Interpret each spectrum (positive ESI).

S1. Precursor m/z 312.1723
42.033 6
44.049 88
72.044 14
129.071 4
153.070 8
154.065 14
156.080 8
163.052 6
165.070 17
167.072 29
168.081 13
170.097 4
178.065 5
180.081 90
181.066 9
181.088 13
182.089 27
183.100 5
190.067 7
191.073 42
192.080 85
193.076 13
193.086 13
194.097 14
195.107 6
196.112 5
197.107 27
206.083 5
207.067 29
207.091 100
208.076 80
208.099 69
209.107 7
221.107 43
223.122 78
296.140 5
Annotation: Ion formula C18H22N3O2+; adduct and structure open. Likely class: Ergoline and derivatives. (p = 1.00). It comes off at 161 s.
Peak formulas, by exact mass: 223.122 = C15H15N2+ (C3H7NO2 lost) | 221.107 = C15H13N2+ (C3H9NO2 lost) | 209.107 = C14H13N2+ (C4H9NO2 lost) | 208.099 = C14H12N2+• | 207.091 = C14H11N2+ (C4H11NO2 lost) | 207.067 = C14H9NO+• | 197.107 = C13H13N2+ (C5H9NO2 lost) | 192.080 = C14H10N+ (C4H12N2O2 lost) | 191.073 = C14H9N+• | 181.088 = C13H11N+• | 180.081 = C13H10N+ (C5H12N2O2 lost) | 178.065 = C13H8N+ (C5H14N2O2 lost) | 168.081 = C12H10N+ (C6H12N2O2 lost) | 167.072 = C12H9N+• | 165.070 = C13H9+ (C5H13N3O2 lost) | 163.052 = C13H7+ (C5H15N3O2 lost) | 156.080 = C11H10N+ (C7H12N2O2 lost) | 153.070 = C12H9+ (C6H13N3O2 lost) | 72.044 = C3H6NO+ | 44.049 = C2H6N+ | 42.033 = C2H4N+

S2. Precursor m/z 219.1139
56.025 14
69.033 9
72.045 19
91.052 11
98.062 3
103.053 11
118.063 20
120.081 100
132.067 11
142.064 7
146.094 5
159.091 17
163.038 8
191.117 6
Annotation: Likely formula C12H14N2O2 ([M+H]+, ion C12H15N2O2+). (p = 0.79). It comes off at 161 s.
Peak formulas, by exact mass: 191.117 = C11H15N2O+ (CO lost) | 159.091 = C10H11N2+ (C2H4O2 lost) | 142.064 = C10H8N+ (C2H7NO2 lost) | 132.067 = C8H8N2+• | 120.081 = C8H10N+ (C4H5NO2 lost) | 118.063 = C8H8N+ (C4H7NO2 lost) | 103.053 = C8H7+ (C4H8N2O2 lost) | 72.045 = C3H6NO+ (C9H9NO lost) | 69.033 = C4H5O+ (C8H10N2O lost)

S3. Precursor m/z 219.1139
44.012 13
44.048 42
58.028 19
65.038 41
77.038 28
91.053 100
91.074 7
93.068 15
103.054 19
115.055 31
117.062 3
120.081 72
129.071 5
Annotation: Likely formula C12H14N2O2 ([M+H]+, ion C12H15N2O2+). Likely class: Carboxylic acids and derivatives. (p = 0.94). It comes off at 162 s.
Peak formulas, by exact mass: 103.054 = C8H7+ (C4H8N2O2 lost) | 93.068 = C7H9+ (C5H6N2O2 lost) | 91.053 = C7H7+ (C5H8N2O2 lost) | 77.038 = C6H5+ (C6H10N2O2 lost) | 65.038 = C5H5+ (C7H10N2O2 lost) | 58.028 = C2H4NO+ (C10H11NO lost) | 44.048 = C2H6N+ (C10H9NO2 lost)
Candidates for C12H14N2O2 [M+H]+, with the chance of each: 0.49 3-benzyl-1-methylpiperazine-2,5-dione, CN1CC(=O)NC(Cc2ccccc2)C1=O | 0.17 Cyclo(L-Phe-Ala), CC1NC(=O)C(Cc2ccccc2)NC1=O | 0.34 something else

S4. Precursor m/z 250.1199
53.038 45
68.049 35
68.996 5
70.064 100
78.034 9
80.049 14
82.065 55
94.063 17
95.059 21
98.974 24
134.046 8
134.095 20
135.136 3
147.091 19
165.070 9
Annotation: Tentative composition C12H16N3O3+. (p = 0.69). It comes off at 162 s.
Peak formulas, by exact mass: 147.091 = C9H11N2+ (C3H5NO3 lost) | 134.095 = C9H12N+ (C3H4N2O3 lost) | 95.059 = C5H7N2+ (C7H9NO3 lost) | 94.063 = C6H8N+ (C6H8N2O3 lost) | 82.065 = C5H8N+ (C7H8N2O3 lost) | 80.049 = C5H6N+ (C7H10N2O3 lost) | 78.034 = C5H4N+ (C7H12N2O3 lost) | 70.064 = C4H8N+ (C8H8N2O3 lost) | 68.996 = C3HO2+ (C9H15N3O lost) | 68.049 = C4H6N+ (C8H10N2O3 lost) | 53.038 = C4H5+ (C8H11N3O3 lost)

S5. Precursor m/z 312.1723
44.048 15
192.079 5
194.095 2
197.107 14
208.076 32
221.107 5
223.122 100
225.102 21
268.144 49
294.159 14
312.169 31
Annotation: Ion formula C18H22N3O2+; adduct and structure open. Likely class: Ergoline and derivatives. (p = 1.00). It comes off at 162 s.
Peak formulas, by exact mass: 312.169 = C18H22N3O2+ precursor | 294.159 = C18H20N3O+ (H2O lost) | 225.102 = C14H13N2O+ (C4H9NO lost) | 223.122 = C15H15N2+ (C3H7NO2 lost) | 221.107 = C15H13N2+ (C3H9NO2 lost) | 208.076 = C14H10NO+ (C4H12N2O lost) | 197.107 = C13H13N2+ (C5H9NO2 lost) | 192.079 = C14H10N+ (C4H12N2O2 lost) | 44.048 = C2H6N+

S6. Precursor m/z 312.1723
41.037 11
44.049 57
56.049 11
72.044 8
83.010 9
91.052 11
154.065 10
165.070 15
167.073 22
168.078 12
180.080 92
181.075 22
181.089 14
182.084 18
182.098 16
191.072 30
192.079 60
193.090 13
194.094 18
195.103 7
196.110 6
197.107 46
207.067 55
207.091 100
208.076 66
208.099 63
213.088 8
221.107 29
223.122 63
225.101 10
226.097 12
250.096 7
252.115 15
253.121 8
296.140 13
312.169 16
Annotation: Ion formula C18H22N3O2+; adduct and structure open. Likely class: Ergoline and derivatives. (p = 1.00). It comes off at 162 s.
Peak formulas, by exact mass: 312.169 = C18H22N3O2+ precursor | 253.121 = C17H17O2+ (CH5N3 lost) | 250.096 = C15H12N3O+ (C3H10O lost) | 226.097 = C13H12N3O+ (C5H10O lost) | 225.101 = C14H13N2O+ (C4H9NO lost) | 223.122 = C15H15N2+ (C3H7NO2 lost) | 221.107 = C15H13N2+ (C3H9NO2 lost) | 208.099 = C14H12N2+• | 208.076 = C14H10NO+ (C4H12N2O lost) | 207.091 = C14H11N2+ (C4H11NO2 lost) | 207.067 = C14H9NO+• | 197.107 = C13H13N2+ (C5H9NO2 lost) | 196.110 = C14H14N+ (C4H8N2O2 lost) | 194.094 = C14H12N+ (C4H10N2O2 lost) | 192.079 = C14H10N+ (C4H12N2O2 lost) | 191.072 = C14H9N+• | 181.089 = C13H11N+• | 181.075 = C12H9N2+ (C6H13NO2 lost) | 180.080 = C13H10N+ (C5H12N2O2 lost) | 154.065 = C11H8N+ (C7H14N2O2 lost) | 72.044 = C3H6NO+ | 56.049 = C3H6N+ | 44.049 = C2H6N+

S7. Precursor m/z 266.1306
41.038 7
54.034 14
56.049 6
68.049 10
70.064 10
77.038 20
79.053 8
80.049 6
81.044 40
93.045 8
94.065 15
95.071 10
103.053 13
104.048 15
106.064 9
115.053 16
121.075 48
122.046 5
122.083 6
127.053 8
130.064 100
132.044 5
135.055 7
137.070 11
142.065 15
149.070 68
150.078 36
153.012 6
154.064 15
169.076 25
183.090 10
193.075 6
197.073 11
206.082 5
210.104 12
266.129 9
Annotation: Likely formula C16H15N3O ([M+H]+, ion C16H16N3O+). (p = 0.96). It comes off at 163 s.
Peak formulas, by exact mass: 266.129 = C16H16N3O+ precursor | 210.104 = C15H14O+• | 193.075 = C13H9N2+ (C3H7NO lost) | 183.090 = C12H11N2+ (C4H5NO lost) | 169.076 = C11H9N2+ (C5H7NO lost) | 154.064 = C11H8N+ (C5H8N2O lost) | 150.078 = C8H10N2O+• | 149.070 = C8H9N2O+ (C8H7N lost) | 142.065 = C10H8N+ (C6H8N2O lost) | 137.070 = C7H9N2O+ (C9H7N lost) | 135.055 = C7H7N2O+ (C9H9N lost) | 132.044 = C8H6NO+ (C8H10N2 lost) | 130.064 = C9H8N+ (C7H8N2O lost) | 127.053 = C10H7+ (C6H9N3O lost) | 121.075 = C7H9N2+ (C9H7NO lost) | 115.053 = C9H7+ (C7H9N3O lost) | 106.064 = C7H8N+ (C9H8N2O lost) | 103.053 = C8H7+ (C8H9N3O lost) | 94.065 = C6H8N+ (C10H8N2O lost) | 93.045 = C5H5N2+ (C11H11NO lost) | 81.044 = C4H5N2+ (C12H11NO lost) | 80.049 = C5H6N+ (C11H10N2O lost) | 79.053 = C6H7+ (C10H9N3O lost) | 77.038 = C6H5+ (C10H11N3O lost) | 70.064 = C4H8N+ (C12H8N2O lost) | 68.049 = C4H6N+ (C12H10N2O lost) | 56.049 = C3H6N+ | 54.034 = C3H4N+ | 41.038 = C3H5+

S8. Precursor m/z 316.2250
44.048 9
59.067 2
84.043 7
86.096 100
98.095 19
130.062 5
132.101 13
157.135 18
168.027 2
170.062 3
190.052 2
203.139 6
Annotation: Likely formula C15H29N3O4 ([M+H]+, ion C15H30N3O4+). (p = 0.94). It comes off at 163 s.
Peak formulas, by exact mass: 132.101 = C6H14NO2+ (C9H16N2O2 lost) | 98.095 = C6H12N+ | 86.096 = C5H12N+ | 44.048 = C2H6N+
Candidates for C15H29N3O4 [M+H]+, with the chance of each: 0.13 Leu-Ala-Leu, CC(C)CC(N)C(=O)NC(C)C(=O)NC(CC(C)C)C(=O)O | 0.87 something else

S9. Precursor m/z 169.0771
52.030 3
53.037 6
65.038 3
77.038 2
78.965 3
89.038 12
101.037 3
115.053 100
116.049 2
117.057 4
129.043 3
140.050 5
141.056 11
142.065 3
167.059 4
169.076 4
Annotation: Neutral formula C11H8N2 ([M+H]+); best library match Norharman, SMILES c1ccc2c(c1)[nH]c1cnccc12. Compound class: Indoles and derivatives. Possibly an in-source product of S7. It comes off at 164 s.
Peak formulas, by exact mass: 169.076 = C11H9N2+ precursor | 142.065 = C10H8N+ (HCN lost) | 141.056 = C10H7N+• | 116.049 = C8H6N+ (C3H3N lost) | 115.053 = C9H7+ (C2H2N2 lost) | 89.038 = C7H5+ (C4H4N2 lost) | 65.038 = C5H5+ (C6H4N2 lost)

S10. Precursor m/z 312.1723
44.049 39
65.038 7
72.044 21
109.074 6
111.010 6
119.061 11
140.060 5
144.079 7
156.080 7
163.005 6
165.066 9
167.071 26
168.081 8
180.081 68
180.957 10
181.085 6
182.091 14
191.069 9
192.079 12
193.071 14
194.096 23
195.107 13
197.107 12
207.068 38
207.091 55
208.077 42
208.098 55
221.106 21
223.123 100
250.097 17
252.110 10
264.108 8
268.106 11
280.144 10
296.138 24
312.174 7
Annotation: Ion formula C18H22N3O2+; adduct and structure open. (p = 1.00). It comes off at 165 s.
Peak formulas, by exact mass: 296.138 = C17H18N3O2+ (CH4 lost) | 280.144 = C17H18N3O+ (CH4O lost) | 268.106 = C15H14N3O2+ (C3H8 lost) | 252.110 = C15H14N3O+ (C3H8O lost) | 250.097 = C15H12N3O+ (C3H10O lost) | 223.123 = C15H15N2+ (C3H7NO2 lost) | 221.106 = C15H13N2+ (C3H9NO2 lost) | 208.098 = C14H12N2+• | 207.091 = C14H11N2+ (C4H11NO2 lost) | 207.068 = C14H9NO+• | 197.107 = C13H13N2+ (C5H9NO2 lost) | 194.096 = C14H12N+ (C4H10N2O2 lost) | 192.079 = C14H10N+ (C4H12N2O2 lost) | 182.091 = C8H12N3O2+ (C10H10 lost) | 156.080 = C11H10N+ (C7H12N2O2 lost) | 119.061 = C7H7N2+ (C11H15NO2 lost) | 109.074 = C6H9N2+ | 72.044 = C3H6NO+ | 65.038 = C5H5+ | 44.049 = C2H6N+

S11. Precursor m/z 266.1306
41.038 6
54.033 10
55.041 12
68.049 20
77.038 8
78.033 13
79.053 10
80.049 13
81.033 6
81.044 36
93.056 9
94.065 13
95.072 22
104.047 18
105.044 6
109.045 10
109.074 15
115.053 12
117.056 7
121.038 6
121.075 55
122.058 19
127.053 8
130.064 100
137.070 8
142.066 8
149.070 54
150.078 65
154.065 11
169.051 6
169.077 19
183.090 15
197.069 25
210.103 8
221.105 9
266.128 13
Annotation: Likely formula C16H15N3O ([M+H]+, ion C16H16N3O+). (p = 0.94). It comes off at 166 s.
Peak formulas, by exact mass: 266.128 = C16H16N3O+ precursor | 221.105 = C15H13N2+ (CH3NO lost) | 197.069 = C12H9N2O+ (C4H7N lost) | 183.090 = C12H11N2+ (C4H5NO lost) | 150.078 = C8H10N2O+• | 149.070 = C8H9N2O+ (C8H7N lost) | 137.070 = C7H9N2O+ (C9H7N lost) | 130.064 = C9H8N+ (C7H8N2O lost) | 127.053 = C10H7+ (C6H9N3O lost) | 122.058 = C7H8NO+ (C9H8N2 lost) | 121.075 = C7H9N2+ (C9H7NO lost) | 115.053 = C9H7+ (C7H9N3O lost) | 105.044 = C6H5N2+ (C10H11NO lost) | 94.065 = C6H8N+ (C10H8N2O lost) | 81.044 = C4H5N2+ (C12H11NO lost) | 81.033 = C5H5O+ (C11H11N3 lost) | 80.049 = C5H6N+ (C11H10N2O lost) | 79.053 = C6H7+ (C10H9N3O lost) | 78.033 = C5H4N+ (C11H12N2O lost) | 77.038 = C6H5+ (C10H11N3O lost) | 68.049 = C4H6N+ (C12H10N2O lost) | 54.033 = C3H4N+ | 41.038 = C3H5+

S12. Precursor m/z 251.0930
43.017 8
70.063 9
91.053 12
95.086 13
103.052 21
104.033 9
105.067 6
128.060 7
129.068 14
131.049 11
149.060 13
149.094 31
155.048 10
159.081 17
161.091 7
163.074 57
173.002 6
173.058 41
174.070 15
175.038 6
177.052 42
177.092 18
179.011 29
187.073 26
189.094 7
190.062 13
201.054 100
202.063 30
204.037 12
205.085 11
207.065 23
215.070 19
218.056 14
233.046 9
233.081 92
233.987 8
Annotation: Likely formula C13H14O5 ([M+H]+, ion C13H15O5+). (p = 0.98). It comes off at 167 s.
Peak formulas, by exact mass: 233.081 = C13H13O4+ (H2O lost) | 218.056 = C12H10O4+• | 215.070 = C13H11O3+ (2 H2O lost) | 207.065 = C11H11O4+ (C2H4O lost) | 205.085 = C12H13O3+ (CH2O2 lost) | 201.054 = C12H9O3+ (CH6O2 lost) | 190.062 = C11H10O3+• | 175.038 = C10H7O3+ (C3H8O2 lost) | 173.058 = C11H9O2+ (C2H6O3 lost) | 163.074 = C10H11O2+ (C3H4O3 lost) | 155.048 = C11H7O+ (C2H8O4 lost) | 131.049 = C9H7O+ (C4H8O4 lost) | 129.068 = C10H9+ (C3H6O5 lost) | 43.017 = C2H3O+
Candidates for C13H14O5 [M+H]+, with the chance of each: 0.30 Citrinin, CC1=C2C(=COC(C)C2C)C(=O)C(C(=O)O)=C1O | 0.06 3-(4-acetyl-3,5-dimethoxyphenyl)prop-2-enoic acid, COc1cc(C=CC(=O)O)cc(OC)c1C(C)=O | 0.64 something else

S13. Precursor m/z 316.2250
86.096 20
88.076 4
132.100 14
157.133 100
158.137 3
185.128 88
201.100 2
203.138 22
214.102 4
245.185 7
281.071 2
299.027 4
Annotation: Likely formula C15H29N3O4 ([M+H]+, ion C15H30N3O4+). (p = 0.98). It comes off at 167 s.
Peak formulas, by exact mass: 245.185 = C12H25N2O3+ (C3H5NO lost) | 203.138 = C9H19N2O3+ (C6H11NO lost) | 157.133 = C8H17N2O+ (C7H13NO3 lost) | 132.100 = C6H14NO2+ (C9H16N2O2 lost) | 86.096 = C5H12N+
Candidates for C15H29N3O4 [M+H]+, with the chance of each: 0.06 Leu-Ala-Leu, CC(C)CC(N)C(=O)NC(C)C(=O)NC(CC(C)C)C(=O)O | 0.03 Ala-Ile-Ile, CCC(C)C(NC(=O)C(NC(=O)C(C)N)C(C)CC)C(=O)O | 0.03 Ala-Leu-Ile, CCC(C)C(NC(=O)C(CC(C)C)NC(=O)C(C)N)C(=O)O | 0.88 something else

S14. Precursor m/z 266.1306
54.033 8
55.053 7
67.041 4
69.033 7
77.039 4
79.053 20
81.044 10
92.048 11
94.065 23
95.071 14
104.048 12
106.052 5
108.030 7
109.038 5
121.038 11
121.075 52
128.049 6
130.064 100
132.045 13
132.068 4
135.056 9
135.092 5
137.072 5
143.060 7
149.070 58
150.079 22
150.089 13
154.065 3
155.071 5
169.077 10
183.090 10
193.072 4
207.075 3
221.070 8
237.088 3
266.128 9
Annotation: Likely formula C16H15N3O ([M+H]+, ion C16H16N3O+). (p = 0.93). It comes off at 168 s.
Peak formulas, by exact mass: 266.128 = C16H16N3O+ precursor | 221.070 = C14H9N2O+ (C2H7N lost) | 183.090 = C12H11N2+ (C4H5NO lost) | 149.070 = C8H9N2O+ (C8H7N lost) | 143.060 = C9H7N2+ (C7H9NO lost) | 130.064 = C9H8N+ (C7H8N2O lost) | 128.049 = C9H6N+ (C7H10N2O lost) | 121.075 = C7H9N2+ (C9H7NO lost) | 121.038 = C6H5N2O+ (C10H11N lost) | 94.065 = C6H8N+ (C10H8N2O lost) | 92.048 = C6H6N+ (C10H10N2O lost) | 81.044 = C4H5N2+ (C12H11NO lost) | 79.053 = C6H7+ (C10H9N3O lost) | 77.039 = C6H5+ (C10H11N3O lost) | 69.033 = C4H5O+ (C12H11N3 lost) | 55.053 = C4H7+ | 54.033 = C3H4N+

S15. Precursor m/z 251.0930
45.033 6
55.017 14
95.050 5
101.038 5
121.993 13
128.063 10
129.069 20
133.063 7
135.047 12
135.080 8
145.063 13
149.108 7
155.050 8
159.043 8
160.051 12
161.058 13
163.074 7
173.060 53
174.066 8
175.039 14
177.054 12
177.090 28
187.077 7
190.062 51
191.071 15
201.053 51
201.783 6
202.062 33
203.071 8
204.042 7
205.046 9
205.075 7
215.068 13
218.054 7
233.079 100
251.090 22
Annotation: Likely formula C13H14O5 ([M+H]+, ion C13H15O5+). (p = 0.84). It comes off at 168 s.
Peak formulas, by exact mass: 251.090 = C13H15O5+ precursor | 233.079 = C13H13O4+ (H2O lost) | 215.068 = C13H11O3+ (2 H2O lost) | 202.062 = C12H10O3+• | 201.053 = C12H9O3+ (CH6O2 lost) | 190.062 = C11H10O3+• | 177.090 = C11H13O2+ (C2H2O3 lost) | 177.054 = C10H9O3+ (C3H6O2 lost) | 175.039 = C10H7O3+ (C3H8O2 lost) | 173.060 = C11H9O2+ (C2H6O3 lost) | 163.074 = C10H11O2+ (C3H4O3 lost) | 161.058 = C10H9O2+ (C3H6O3 lost) | 160.051 = C10H8O2+• | 159.043 = C10H7O2+ (C3H8O3 lost) | 145.063 = C10H9O+ (C3H6O4 lost) | 135.080 = C9H11O+ (C4H4O4 lost) | 133.063 = C9H9O+ (C4H6O4 lost) | 129.069 = C10H9+ (C3H6O5 lost) | 101.038 = C8H5+ (C5H10O5 lost) | 55.017 = C3H3O+ (C10H12O4 lost) | 45.033 = C2H5O+

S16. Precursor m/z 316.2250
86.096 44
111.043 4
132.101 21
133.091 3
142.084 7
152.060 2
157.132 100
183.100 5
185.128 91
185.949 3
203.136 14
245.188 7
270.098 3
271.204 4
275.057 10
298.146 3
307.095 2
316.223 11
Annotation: Likely formula C15H29N3O4 ([M+H]+, ion C15H30N3O4+). (p = 0.97). It comes off at 169 s.
Peak formulas, by exact mass: 316.223 = C15H30N3O4+ precursor | 185.128 = C9H17N2O2+ (C6H13NO2 lost) | 183.100 = C10H15O3+ (C5H15N3O lost) | 157.132 = C8H17N2O+ (C7H13NO3 lost) | 132.101 = C6H14NO2+ (C9H16N2O2 lost) | 111.043 = C6H7O2+ | 86.096 = C5H12N+
Candidates for C15H29N3O4 [M+H]+, with the chance of each: 0.13 Leu-Ala-Leu, CC(C)CC(N)C(=O)NC(C)C(=O)NC(CC(C)C)C(=O)O | 0.87 something else

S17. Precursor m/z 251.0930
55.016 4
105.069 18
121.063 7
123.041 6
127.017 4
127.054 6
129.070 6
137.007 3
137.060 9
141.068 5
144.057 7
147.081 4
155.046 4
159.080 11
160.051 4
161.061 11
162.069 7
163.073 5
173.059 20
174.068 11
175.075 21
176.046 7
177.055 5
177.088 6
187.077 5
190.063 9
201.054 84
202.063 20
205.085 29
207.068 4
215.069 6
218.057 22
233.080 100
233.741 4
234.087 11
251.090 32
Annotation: Likely formula C13H14O5 ([M+H]+, ion C13H15O5+). (p = 0.91). It comes off at 169 s.
Peak formulas, by exact mass: 251.090 = C13H15O5+ precursor | 233.080 = C13H13O4+ (H2O lost) | 218.057 = C12H10O4+• | 215.069 = C13H11O3+ (2 H2O lost) | 205.085 = C12H13O3+ (CH2O2 lost) | 201.054 = C12H9O3+ (CH6O2 lost) | 177.055 = C10H9O3+ (C3H6O2 lost) | 175.075 = C11H11O2+ (C2H4O3 lost) | 174.068 = C11H10O2+• | 173.059 = C11H9O2+ (C2H6O3 lost) | 163.073 = C10H11O2+ (C3H4O3 lost) | 159.080 = C11H11O+ (C2H4O4 lost) | 137.060 = C8H9O2+ (C5H6O3 lost) | 129.070 = C10H9+ (C3H6O5 lost) | 127.054 = C10H7+ (C3H8O5 lost) | 121.063 = C8H9O+ (C5H6O4 lost) | 105.069 = C8H9+ (C5H6O5 lost)
Candidates for C13H14O5 [M+H]+, with the chance of each: 0.16 COc1cc(O)cc2c(CCO)c(C)oc(=O)c12 | 0.03 COc1cc2oc(=O)c(CCO)c(C)c2cc1O | 0.03 COc1c(C)c(O)cc2c(CO)c(C)oc(=O)c12 (in silico) | 0.78 something else

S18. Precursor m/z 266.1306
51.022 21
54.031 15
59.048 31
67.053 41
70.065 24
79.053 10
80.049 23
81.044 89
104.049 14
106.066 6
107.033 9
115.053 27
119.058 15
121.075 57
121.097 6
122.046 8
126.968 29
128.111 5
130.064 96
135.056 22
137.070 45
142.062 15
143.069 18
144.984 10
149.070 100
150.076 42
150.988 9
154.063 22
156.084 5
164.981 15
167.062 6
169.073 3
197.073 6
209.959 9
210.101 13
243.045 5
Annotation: Likely formula C16H15N3O ([M+H]+, ion C16H16N3O+). (p = 0.92). It comes off at 170 s.
Peak formulas, by exact mass: 210.101 = C13H12N3+ (C3H4O lost) | 154.063 = C11H8N+ (C5H8N2O lost) | 149.070 = C8H9N2O+ (C8H7N lost) | 137.070 = C7H9N2O+ (C9H7N lost) | 130.064 = C9H8N+ (C7H8N2O lost) | 121.075 = C7H9N2+ (C9H7NO lost) | 115.053 = C9H7+ (C7H9N3O lost) | 104.049 = C7H6N+ (C9H10N2O lost) | 81.044 = C4H5N2+ (C12H11NO lost) | 80.049 = C5H6N+ (C11H10N2O lost) | 79.053 = C6H7+ (C10H9N3O lost) | 70.065 = C4H8N+ (C12H8N2O lost) | 67.053 = C5H7+ (C11H9N3O lost) | 59.048 = C3H7O+ | 51.022 = C4H3+

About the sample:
Source: Aspergillus parvulus
Instrument: 6545 Q-TOF LC/MS
Medium: malt extract autolysate agar (Oxoid)
Setting: agar plate screening
Strain: IBT 22039
Data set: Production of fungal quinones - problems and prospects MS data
